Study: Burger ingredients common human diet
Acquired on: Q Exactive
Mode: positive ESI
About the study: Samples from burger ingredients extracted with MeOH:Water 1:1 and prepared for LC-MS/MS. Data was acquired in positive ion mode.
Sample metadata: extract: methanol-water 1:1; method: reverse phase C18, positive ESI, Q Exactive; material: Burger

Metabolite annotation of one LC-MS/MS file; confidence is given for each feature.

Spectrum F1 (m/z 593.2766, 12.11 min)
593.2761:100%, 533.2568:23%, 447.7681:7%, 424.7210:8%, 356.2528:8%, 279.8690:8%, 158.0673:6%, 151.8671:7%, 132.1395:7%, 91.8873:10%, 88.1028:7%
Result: No annotation.

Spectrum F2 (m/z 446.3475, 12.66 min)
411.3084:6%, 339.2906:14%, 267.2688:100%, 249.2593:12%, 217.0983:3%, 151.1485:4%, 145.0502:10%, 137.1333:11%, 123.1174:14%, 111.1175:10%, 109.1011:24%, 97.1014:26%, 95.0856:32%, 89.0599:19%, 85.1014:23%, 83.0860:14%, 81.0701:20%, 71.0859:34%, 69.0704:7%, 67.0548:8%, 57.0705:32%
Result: C24H48NO6+; most likely C24H44O6 as [M+NH4]+. No structure assigned. Likely class: Carboxylic acids and derivatives. (p = 1.00).
Peak formulas, by exact mass: 339.2906 C21H39O3+; 267.2688 C18H35O+; 151.1485 C11H19+; 145.0502 C6H9O4+; 137.1333 C10H17+; 123.1174 C9H15+; 111.1175 C8H15+; 109.1011 C8H13+; 97.1014 C7H13+; 95.0856 C7H11+; 85.1014 C6H13+; 83.0860 C6H11+; 81.0701 C6H9+; 71.0859 C5H11+; 69.0704 C5H9+; 67.0548 C5H7+; 57.0705 C4H9+
Candidates for C24H44O6 [M+NH4]+, with the chance of each: Stearolac, CCCCCCCCCCCCCCCCCC(=O)OC(C)C(=O)OC(C)C(=O)O (0.48); 2-[2-(16-methylheptadecanoyloxy)propanoyloxy]propanoic acid, CC(C)CCCCCCCCCCCCCCC(=O)OC(C)C(=O)OC(C)C(=O)O (0.18); 2-(2-hydroxypropanoyloxy)propanoyl octadecanoate, CCCCCCCCCCCCCCCCCC(=O)OC(=O)C(C)OC(=O)C(C)O (0.06); 2-(2-hydroxypropanoyloxy)-2-methyl-3-oxoicosanoic acid, CCCCCCCCCCCCCCCCCC(=O)C(C)(OC(=O)C(C)O)C(=O)O (0.04); other (0.24)

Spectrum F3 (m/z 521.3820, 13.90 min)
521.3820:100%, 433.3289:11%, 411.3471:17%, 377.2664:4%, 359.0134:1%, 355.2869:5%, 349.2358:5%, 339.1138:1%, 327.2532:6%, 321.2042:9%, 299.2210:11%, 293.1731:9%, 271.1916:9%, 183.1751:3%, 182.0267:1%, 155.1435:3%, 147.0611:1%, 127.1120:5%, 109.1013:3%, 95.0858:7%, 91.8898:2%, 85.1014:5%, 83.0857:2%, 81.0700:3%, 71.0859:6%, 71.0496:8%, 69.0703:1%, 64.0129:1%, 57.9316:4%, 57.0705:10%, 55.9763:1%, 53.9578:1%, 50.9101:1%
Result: C29H54NaO6+; most likely C29H54O6 as [M+Na]+. No structure assigned. Likely class: Glycerolipids. (p = 0.99).
Peak formulas, by exact mass: 521.3820 precursor; 433.3289 C25H46NaO4+; 411.3471 C25H47O4+; 377.2664 C21H38NaO4+; 349.2358 C19H34NaO4+; 327.2532 C19H35O4+; 321.2042 C17H30NaO4+; 293.1731 C15H26NaO4+; 271.1916 C15H27O4+; 183.1751 C12H23O+; 155.1435 C10H19O+; 127.1120 C8H15O+; 109.1013 C8H13+; 95.0858 C7H11+; 85.1014 C6H13+; 83.0857 C6H11+; 81.0700 C6H9+; 71.0859 C5H11+; 71.0496 C4H7O+; 69.0703 C5H9+; 57.0705 C4H9+

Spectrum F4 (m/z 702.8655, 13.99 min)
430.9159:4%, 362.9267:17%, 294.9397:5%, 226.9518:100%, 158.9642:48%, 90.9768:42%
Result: Unassigned.

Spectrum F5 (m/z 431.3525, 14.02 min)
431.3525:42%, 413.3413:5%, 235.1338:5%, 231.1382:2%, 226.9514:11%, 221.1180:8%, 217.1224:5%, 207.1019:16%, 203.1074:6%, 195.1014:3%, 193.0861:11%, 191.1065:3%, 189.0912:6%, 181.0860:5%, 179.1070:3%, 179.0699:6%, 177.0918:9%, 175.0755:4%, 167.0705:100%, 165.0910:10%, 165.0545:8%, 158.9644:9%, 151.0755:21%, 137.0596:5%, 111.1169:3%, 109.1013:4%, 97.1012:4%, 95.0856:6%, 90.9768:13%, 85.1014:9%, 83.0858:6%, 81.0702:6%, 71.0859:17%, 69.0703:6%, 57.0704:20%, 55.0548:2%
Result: Ion formula C28H47O3+; adduct and structure open. Likely class: Prenol lipids. (p = 0.99).
Peak formulas, by exact mass: 431.3525 precursor; 413.3413 C28H45O2+; 235.1338 C14H19O3+; 221.1180 C13H17O3+; 217.1224 C14H17O2+; 207.1019 C12H15O3+; 203.1074 C13H15O2+; 193.0861 C11H13O3+; 189.0912 C12H13O2+; 181.0860 C10H13O3+; 179.0699 C10H11O3+; 177.0918 C11H13O2+; 167.0705 C9H11O3+; 165.0910 C10H13O2+; 165.0545 C9H9O3+; 151.0755 C9H11O2+; 137.0596 C8H9O2+; 97.1012 C7H13+; 95.0856 C7H11+; 85.1014 C6H13+; 83.0858 C6H11+; 81.0702 C6H9+; 71.0859 C5H11+; 69.0703 C5H9+; 57.0704 C4H9+
